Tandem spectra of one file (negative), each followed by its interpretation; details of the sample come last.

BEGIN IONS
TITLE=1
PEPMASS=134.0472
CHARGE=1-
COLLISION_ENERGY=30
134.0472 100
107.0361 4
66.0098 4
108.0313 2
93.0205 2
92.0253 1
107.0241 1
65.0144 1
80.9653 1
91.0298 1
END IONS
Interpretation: Ion C5H4N5-, likely [M-H]- of C5H5N5; structure open. (p = 0.98). RT 2.9 min.
Assigned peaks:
- 65.0144 C3HN2- (C2H3N3 lost)
- 92.0253 C4H2N3- (CH2N2 lost)
- 107.0361 C4H3N4- (HCN lost)
- 134.0472 C5H4N5- precursor

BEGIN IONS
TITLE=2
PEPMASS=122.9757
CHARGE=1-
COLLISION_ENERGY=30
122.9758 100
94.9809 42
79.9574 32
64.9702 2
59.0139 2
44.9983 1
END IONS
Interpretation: Ion C2H3O4S-, likely [M-H]- of C2H4O4S; structure open. Likely class: Organic sulfonic acids and derivatives. (p = 0.98). RT 2.9 min.
Ranked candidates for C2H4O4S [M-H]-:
- Sulfoacetaldehyde, O=CCS(=O)(=O)O: 48%
- oxirane-2-sulfonic acid, O=S(=O)(O)C1CO1: 4%
- none of these: 48%
Assigned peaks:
- 59.0139 C2H3O2- (O2S lost)
- 64.9702 HO2S- (C2H2O2 lost)
- 94.9809 CH3O3S- (CO lost)
- 122.9758 C2H3O4S- precursor

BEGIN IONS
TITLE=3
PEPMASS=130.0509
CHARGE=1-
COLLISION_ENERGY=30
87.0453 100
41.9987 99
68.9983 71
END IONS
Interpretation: Ion formula C5H8NO3-; adduct and structure open. (p = 0.93). RT 2.9 min.
Assigned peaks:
- 41.9987 CNO- (C4H8O2 lost)
- 68.9983 C3HO2- (C2H7NO lost)
- 87.0453 C4H7O2- (HNCO lost)

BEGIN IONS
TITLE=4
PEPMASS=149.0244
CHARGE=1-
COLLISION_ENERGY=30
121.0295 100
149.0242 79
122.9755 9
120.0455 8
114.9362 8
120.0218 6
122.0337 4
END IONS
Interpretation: Ion formula C8H5O3-; adduct and structure open. (p = 1.00). RT 2.9 min.
Assigned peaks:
- 121.0295 C7H5O2- (CO lost)
- 149.0242 C8H5O3- precursor

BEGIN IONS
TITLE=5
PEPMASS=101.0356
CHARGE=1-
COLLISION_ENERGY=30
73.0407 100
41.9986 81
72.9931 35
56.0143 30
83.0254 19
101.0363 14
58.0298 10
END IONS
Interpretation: Ion C3H5N2O2-, likely [M-H]- of C3H6N2O2; structure open. Likely class: Carboxylic acids and derivatives. (p = 0.97). RT 2.9 min.
Ranked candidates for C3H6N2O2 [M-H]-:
- 2-formamidoacetamide, NC(=O)CNC=O: 31%
- none of these: 69%
Assigned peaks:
- 41.9986 CNO- (C2H5NO lost)
- 56.0143 C2H2NO- (CH3NO lost)
- 58.0298 C2H4NO- (HNCO lost)
- 73.0407 C2H5N2O- (CO lost)
- 83.0254 C3H3N2O- (H2O lost)
- 101.0363 C3H5N2O2- precursor

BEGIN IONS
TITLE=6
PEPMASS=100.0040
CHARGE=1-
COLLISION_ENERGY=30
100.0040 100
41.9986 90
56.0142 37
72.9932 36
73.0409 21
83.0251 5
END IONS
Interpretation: Ion C3H2NO3-, likely [M-H]- of C3H3NO3; structure open. (p = 0.97). RT 2.9 min.
Ranked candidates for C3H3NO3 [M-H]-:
- 2,4-Oxazolidinedione, O=C1COC(=O)N1: 7%
- 1,3-oxazolidine-2,5-dione, O=C1CNC(=O)O1: 6%
- 3-oxoaziridine-2-carboxylic acid, O=C(O)C1NC1=O: 6%
- O=c1cc(O)[nH]o1 (in silico): 4%
- none of these: 77%
Assigned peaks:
- 41.9986 CNO- (C2H2O2 lost)
- 56.0142 C2H2NO- (CO2 lost)
- 72.9932 C2HO3- (HCN lost)
- 100.0040 C3H2NO3- precursor

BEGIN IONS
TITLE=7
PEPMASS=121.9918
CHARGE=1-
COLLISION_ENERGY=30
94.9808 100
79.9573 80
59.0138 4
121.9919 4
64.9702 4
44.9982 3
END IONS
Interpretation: Ion C2H4NO3S-, likely [M-H]- of C2H5NO3S; structure open. (p = 0.95). RT 2.9 min.
Ranked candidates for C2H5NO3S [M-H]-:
- (methylideneamino) methanesulfonate, C=NOS(C)(=O)=O: 10%
- CS(=O)(=O)OC=N (in silico): 3%
- none of these: 87%
Assigned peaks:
- 59.0138 C2H3O2- (HNOS lost)
- 94.9808 CH3O3S- (HCN lost)
- 121.9919 C2H4NO3S- precursor

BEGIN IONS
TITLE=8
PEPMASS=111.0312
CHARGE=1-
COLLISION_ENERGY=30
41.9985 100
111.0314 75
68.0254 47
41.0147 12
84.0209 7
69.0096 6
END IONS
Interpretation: Ion formula C3H3N4O-; adduct and structure open. (p = 1.00). RT 2.9 min.
Assigned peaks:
- 41.9985 CNO- (C2H3N3 lost)
- 69.0096 C2HN2O- (CH2N2 lost)
- 111.0314 C3H3N4O- precursor

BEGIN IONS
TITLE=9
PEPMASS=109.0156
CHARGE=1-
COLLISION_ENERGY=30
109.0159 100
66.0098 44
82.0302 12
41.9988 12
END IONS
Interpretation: Ion formula C3HN4O-; adduct and structure open. (p = 0.98). RT 2.9 min.
Assigned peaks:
- 41.9988 CNO- (C2HN3 lost)
- 109.0159 C3HN4O- precursor

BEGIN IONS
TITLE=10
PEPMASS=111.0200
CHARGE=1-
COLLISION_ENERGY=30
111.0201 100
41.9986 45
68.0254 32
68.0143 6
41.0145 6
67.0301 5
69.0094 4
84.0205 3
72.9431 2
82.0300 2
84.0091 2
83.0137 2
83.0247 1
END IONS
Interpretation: Ion C4H3N2O2-, likely [M-H]- of C4H4N2O2; structure open. (p = 1.00). RT 3.0 min.
Ranked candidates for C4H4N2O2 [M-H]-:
- Uracil, O=c1cc[nH]c(=O)[nH]1: 19%
- 4-hydroxy-1H-pyrimidin-6-one, O=c1cc(O)nc[nH]1: 11%
- none of these: 70%
Assigned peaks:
- 41.9986 CNO- (C3H3NO lost)
- 67.0301 C3H3N2- (CO2 lost)
- 68.0143 C3H2NO- (HNCO lost)
- 69.0094 C2HN2O- (C2H2O lost)
- 84.0091 C3H2NO2- (HCN lost)
- 111.0201 C4H3N2O2- precursor

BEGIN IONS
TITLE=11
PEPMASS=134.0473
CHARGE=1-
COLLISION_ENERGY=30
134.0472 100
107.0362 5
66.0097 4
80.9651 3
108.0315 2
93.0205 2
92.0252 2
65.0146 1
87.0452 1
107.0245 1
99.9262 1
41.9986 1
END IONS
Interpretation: Ion C5H4N5-, likely [M-H]- of C5H5N5; structure open. (p = 0.98). RT 3.0 min.
Assigned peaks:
- 65.0146 C3HN2- (C2H3N3 lost)
- 92.0252 C4H2N3- (CH2N2 lost)
- 107.0362 C4H3N4- (HCN lost)
- 134.0472 C5H4N5- precursor

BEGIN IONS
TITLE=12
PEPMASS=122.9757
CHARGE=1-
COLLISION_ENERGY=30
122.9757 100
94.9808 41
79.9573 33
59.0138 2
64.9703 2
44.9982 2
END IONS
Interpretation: Ion C2H3O4S-, likely [M-H]- of C2H4O4S; structure open. Likely class: Organic sulfonic acids and derivatives. (p = 0.98). RT 3.0 min.
Ranked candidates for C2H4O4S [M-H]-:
- Sulfoacetaldehyde, O=CCS(=O)(=O)O: 48%
- oxirane-2-sulfonic acid, O=S(=O)(O)C1CO1: 4%
- none of these: 48%
Assigned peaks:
- 44.9982 CHO2- (CH2O2S lost)
- 59.0138 C2H3O2- (O2S lost)
- 64.9703 HO2S- (C2H2O2 lost)
- 94.9808 CH3O3S- (CO lost)
- 122.9757 C2H3O4S- precursor

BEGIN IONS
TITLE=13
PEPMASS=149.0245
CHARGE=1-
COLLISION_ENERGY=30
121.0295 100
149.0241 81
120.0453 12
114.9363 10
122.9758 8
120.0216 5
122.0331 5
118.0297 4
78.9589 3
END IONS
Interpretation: Ion formula C8H5O3-; adduct and structure open. (p = 1.00). RT 3.0 min.
Assigned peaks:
- 121.0295 C7H5O2- (CO lost)
- 149.0241 C8H5O3- precursor

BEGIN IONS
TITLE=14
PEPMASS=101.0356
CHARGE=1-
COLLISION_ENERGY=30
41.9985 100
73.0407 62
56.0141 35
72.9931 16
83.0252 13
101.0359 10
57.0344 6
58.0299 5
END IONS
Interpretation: Ion formula C3H5N2O2-; adduct and structure open. Likely class: Carboxylic acids and derivatives. (p = 1.00). RT 3.0 min.
Assigned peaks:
- 41.9985 CNO- (C2H5NO lost)
- 56.0141 C2H2NO- (CH3NO lost)
- 58.0299 C2H4NO- (HNCO lost)
- 73.0407 C2H5N2O- (CO lost)
- 83.0252 C3H3N2O- (H2O lost)
- 101.0359 C3H5N2O2- precursor

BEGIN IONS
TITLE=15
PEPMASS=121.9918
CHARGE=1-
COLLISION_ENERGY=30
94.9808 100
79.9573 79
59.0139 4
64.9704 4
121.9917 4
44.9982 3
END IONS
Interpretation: Ion C2H4NO3S-, likely [M-H]- of C2H5NO3S; structure open. (p = 0.95). RT 3.0 min.
Ranked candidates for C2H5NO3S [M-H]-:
- (methylideneamino) methanesulfonate, C=NOS(C)(=O)=O: 10%
- CS(=O)(=O)OC=N (in silico): 3%
- none of these: 87%
Assigned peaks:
- 59.0139 C2H3O2- (HNOS lost)
- 94.9808 CH3O3S- (HCN lost)
- 121.9917 C2H4NO3S- precursor

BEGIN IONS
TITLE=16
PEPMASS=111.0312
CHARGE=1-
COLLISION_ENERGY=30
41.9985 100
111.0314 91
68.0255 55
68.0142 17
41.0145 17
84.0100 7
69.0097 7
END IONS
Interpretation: Ion formula C3H3N4O-; adduct and structure open. (p = 1.00). RT 3.0 min.
Assigned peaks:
- 41.9985 CNO- (C2H3N3 lost)
- 69.0097 C2HN2O- (CH2N2 lost)
- 111.0314 C3H3N4O- precursor

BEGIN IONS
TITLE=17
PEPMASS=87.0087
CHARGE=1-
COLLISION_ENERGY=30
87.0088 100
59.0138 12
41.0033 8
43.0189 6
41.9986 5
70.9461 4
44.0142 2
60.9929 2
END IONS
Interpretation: Ion formula C3H3O3-; adduct and structure open. (p = 1.00). RT 3.0 min.
Assigned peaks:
- 41.0033 C2HO- (CH2O2 lost)
- 43.0189 C2H3O- (CO2 lost)
- 59.0138 C2H3O2- (CO lost)
- 60.9929 CHO3- (C2H2 lost)
- 87.0088 C3H3O3- precursor

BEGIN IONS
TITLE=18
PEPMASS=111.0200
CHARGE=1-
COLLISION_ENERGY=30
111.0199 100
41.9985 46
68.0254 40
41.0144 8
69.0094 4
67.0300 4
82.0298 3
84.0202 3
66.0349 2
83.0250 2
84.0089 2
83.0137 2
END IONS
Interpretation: Ion C4H3N2O2-, likely [M-H]- of C4H4N2O2; structure open. (p = 0.99). RT 3.0 min.
Ranked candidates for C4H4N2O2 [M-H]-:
- Uracil, O=c1cc[nH]c(=O)[nH]1: 19%
- 4-hydroxy-1H-pyrimidin-6-one, O=c1cc(O)nc[nH]1: 11%
- none of these: 70%
Assigned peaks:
- 41.9985 CNO- (C3H3NO lost)
- 67.0300 C3H3N2- (CO2 lost)
- 69.0094 C2HN2O- (C2H2O lost)
- 83.0250 C3H3N2O- (CO lost)
- 84.0089 C3H2NO2- (HCN lost)
- 111.0199 C4H3N2O2- precursor

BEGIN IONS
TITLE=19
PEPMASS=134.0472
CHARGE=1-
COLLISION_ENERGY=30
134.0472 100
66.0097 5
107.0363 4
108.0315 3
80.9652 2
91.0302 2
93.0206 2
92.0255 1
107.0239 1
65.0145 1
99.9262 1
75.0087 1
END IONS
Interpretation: Ion C5H4N5-, likely [M-H]- of C5H5N5; structure open. (p = 0.97). RT 3.0 min.
Assigned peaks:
- 65.0145 C3HN2- (C2H3N3 lost)
- 92.0255 C4H2N3- (CH2N2 lost)
- 107.0363 C4H3N4- (HCN lost)
- 134.0472 C5H4N5- precursor

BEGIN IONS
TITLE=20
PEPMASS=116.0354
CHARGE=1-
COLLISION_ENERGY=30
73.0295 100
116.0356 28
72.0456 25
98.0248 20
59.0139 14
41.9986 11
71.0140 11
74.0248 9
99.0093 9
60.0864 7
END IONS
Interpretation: Ion formula C4H6NO3-; adduct and structure open. (p = 1.00). RT 3.0 min.
Assigned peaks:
- 41.9986 CNO- (C3H6O2 lost)
- 59.0139 C2H3O2- (C2H3NO lost)
- 71.0140 C3H3O2- (CH3NO lost)
- 72.0456 C3H6NO- (CO2 lost)
- 73.0295 C3H5O2- (HNCO lost)
- 74.0248 C2H4NO2- (C2H2O lost)
- 98.0248 C4H4NO2- (H2O lost)
- 99.0093 C4H3O3- (NH3 lost)
- 116.0356 C4H6NO3- precursor

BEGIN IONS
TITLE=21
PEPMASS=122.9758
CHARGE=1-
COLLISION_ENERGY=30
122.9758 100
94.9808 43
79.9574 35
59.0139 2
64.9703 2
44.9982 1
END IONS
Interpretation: Ion C2H3O4S-, likely [M-H]- of C2H4O4S; structure open. (p = 0.98). RT 3.1 min.
Ranked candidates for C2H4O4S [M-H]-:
- Sulfoacetaldehyde, O=CCS(=O)(=O)O: 48%
- oxirane-2-sulfonic acid, O=S(=O)(O)C1CO1: 4%
- none of these: 48%
Assigned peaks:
- 59.0139 C2H3O2- (O2S lost)
- 94.9808 CH3O3S- (CO lost)
- 122.9758 C2H3O4S- precursor

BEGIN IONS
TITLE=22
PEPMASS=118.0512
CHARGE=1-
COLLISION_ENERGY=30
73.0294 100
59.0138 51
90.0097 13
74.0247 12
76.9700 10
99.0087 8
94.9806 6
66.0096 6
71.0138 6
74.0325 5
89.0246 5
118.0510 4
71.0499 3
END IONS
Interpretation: Ion formula C4H8NO3-; adduct and structure open. (p = 1.00). RT 3.1 min.
Assigned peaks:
- 59.0138 C2H3O2- (C2H5NO lost)
- 71.0138 C3H3O2- (CH5NO lost)
- 73.0294 C3H5O2- (CH3NO lost)
- 74.0247 C2H4NO2- (C2H4O lost)
- 89.0246 C3H5O3- (CH3N lost)
- 118.0510 C4H8NO3- precursor

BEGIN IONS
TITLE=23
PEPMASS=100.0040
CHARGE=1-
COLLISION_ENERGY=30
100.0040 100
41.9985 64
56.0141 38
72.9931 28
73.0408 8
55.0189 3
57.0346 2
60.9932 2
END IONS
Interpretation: Ion C3H2NO3-, likely [M-H]- of C3H3NO3; structure open. (p = 0.97). RT 3.1 min.
Ranked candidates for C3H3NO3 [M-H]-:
- 4-hydroxy-2H-1,2-oxazol-5-one, O=c1o[nH]cc1O: 10%
- 2,4-Oxazolidinedione, O=C1COC(=O)N1: 7%
- 1,3-oxazolidine-2,5-dione, O=C1CNC(=O)O1: 5%
- O=c1cc(O)[nH]o1 (in silico): 4%
- none of these: 74%
Assigned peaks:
- 41.9985 CNO- (C2H2O2 lost)
- 56.0141 C2H2NO- (CO2 lost)
- 72.9931 C2HO3- (HCN lost)
- 100.0040 C3H2NO3- precursor

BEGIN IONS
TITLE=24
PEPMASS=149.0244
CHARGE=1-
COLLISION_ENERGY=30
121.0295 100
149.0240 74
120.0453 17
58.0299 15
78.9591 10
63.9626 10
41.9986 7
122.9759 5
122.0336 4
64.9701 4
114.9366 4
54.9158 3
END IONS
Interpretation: Ion formula C8H5O3-; adduct and structure open. (p = 1.00). RT 3.1 min.
Assigned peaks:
- 121.0295 C7H5O2- (CO lost)
- 149.0240 C8H5O3- precursor

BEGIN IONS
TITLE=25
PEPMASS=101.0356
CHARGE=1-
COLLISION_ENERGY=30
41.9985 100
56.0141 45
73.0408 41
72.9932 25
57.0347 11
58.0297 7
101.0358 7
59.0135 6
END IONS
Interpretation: Ion formula C3H5N2O2-; adduct and structure open. (p = 0.99). RT 3.1 min.
Assigned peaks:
- 41.9985 CNO- (C2H5NO lost)
- 56.0141 C2H2NO- (CH3NO lost)
- 58.0297 C2H4NO- (HNCO lost)
- 59.0135 C2H3O2- (CH2N2 lost)
- 73.0408 C2H5N2O- (CO lost)
- 101.0358 C3H5N2O2- precursor

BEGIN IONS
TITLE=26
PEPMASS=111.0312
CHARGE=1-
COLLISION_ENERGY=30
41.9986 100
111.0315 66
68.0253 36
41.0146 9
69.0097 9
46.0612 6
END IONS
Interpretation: Ion formula C3H3N4O-; adduct and structure open. (p = 1.00). RT 3.1 min.
Assigned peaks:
- 41.9986 CNO- (C2H3N3 lost)
- 69.0097 C2HN2O- (CH2N2 lost)
- 111.0315 C3H3N4O- precursor

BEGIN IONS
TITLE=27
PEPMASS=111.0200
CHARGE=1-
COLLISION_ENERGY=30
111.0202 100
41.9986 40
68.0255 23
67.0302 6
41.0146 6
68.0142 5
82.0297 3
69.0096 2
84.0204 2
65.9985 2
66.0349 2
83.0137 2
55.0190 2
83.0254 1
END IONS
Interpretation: Ion C4H3N2O2-, likely [M-H]- of C4H4N2O2; structure open. (p = 1.00). RT 3.1 min.
Ranked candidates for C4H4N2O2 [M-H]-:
- Uracil, O=c1cc[nH]c(=O)[nH]1: 19%
- 4-hydroxy-1H-pyrimidin-6-one, O=c1cc(O)nc[nH]1: 11%
- none of these: 70%
Assigned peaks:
- 41.9986 CNO- (C3H3NO lost)
- 65.9985 C3NO- (CH3NO lost)
- 67.0302 C3H3N2- (CO2 lost)
- 68.0142 C3H2NO- (HNCO lost)
- 69.0096 C2HN2O- (C2H2O lost)
- 111.0202 C4H3N2O2- precursor

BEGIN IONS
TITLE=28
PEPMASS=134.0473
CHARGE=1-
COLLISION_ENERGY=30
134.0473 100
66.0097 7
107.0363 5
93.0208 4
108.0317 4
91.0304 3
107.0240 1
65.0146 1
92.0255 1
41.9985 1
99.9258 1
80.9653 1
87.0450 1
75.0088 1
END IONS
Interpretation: Ion C5H4N5-, likely [M-H]- of C5H5N5; structure open. (p = 0.96). RT 3.1 min.
Assigned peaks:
- 65.0146 C3HN2- (C2H3N3 lost)
- 92.0255 C4H2N3- (CH2N2 lost)
- 107.0363 C4H3N4- (HCN lost)
- 134.0473 C5H4N5- precursor

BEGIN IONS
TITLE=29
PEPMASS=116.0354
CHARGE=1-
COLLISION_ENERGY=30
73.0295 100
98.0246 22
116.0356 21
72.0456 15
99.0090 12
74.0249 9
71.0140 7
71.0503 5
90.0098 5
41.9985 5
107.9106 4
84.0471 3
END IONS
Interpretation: Ion formula C4H6NO3-; adduct and structure open. (p = 1.00). RT 3.1 min.
Assigned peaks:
- 41.9985 CNO- (C3H6O2 lost)
- 71.0140 C3H3O2- (CH3NO lost)
- 72.0456 C3H6NO- (CO2 lost)
- 73.0295 C3H5O2- (HNCO lost)
- 74.0249 C2H4NO2- (C2H2O lost)
- 98.0246 C4H4NO2- (H2O lost)
- 99.0090 C4H3O3- (NH3 lost)
- 116.0356 C4H6NO3- precursor

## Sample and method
Mass spectrometer: Thermo Orbitrap Exploris 120
Run details: run type: pooled QC; chromatography: HILIC; ACQUITY UPLC BEH Amide (150 x 2.1 mm, 1.7 μm); material: Tumor cells
Study: Comparative Untargeted Metabolomics of TIGAR-Knockout and Control HT29 CL.16E Cells
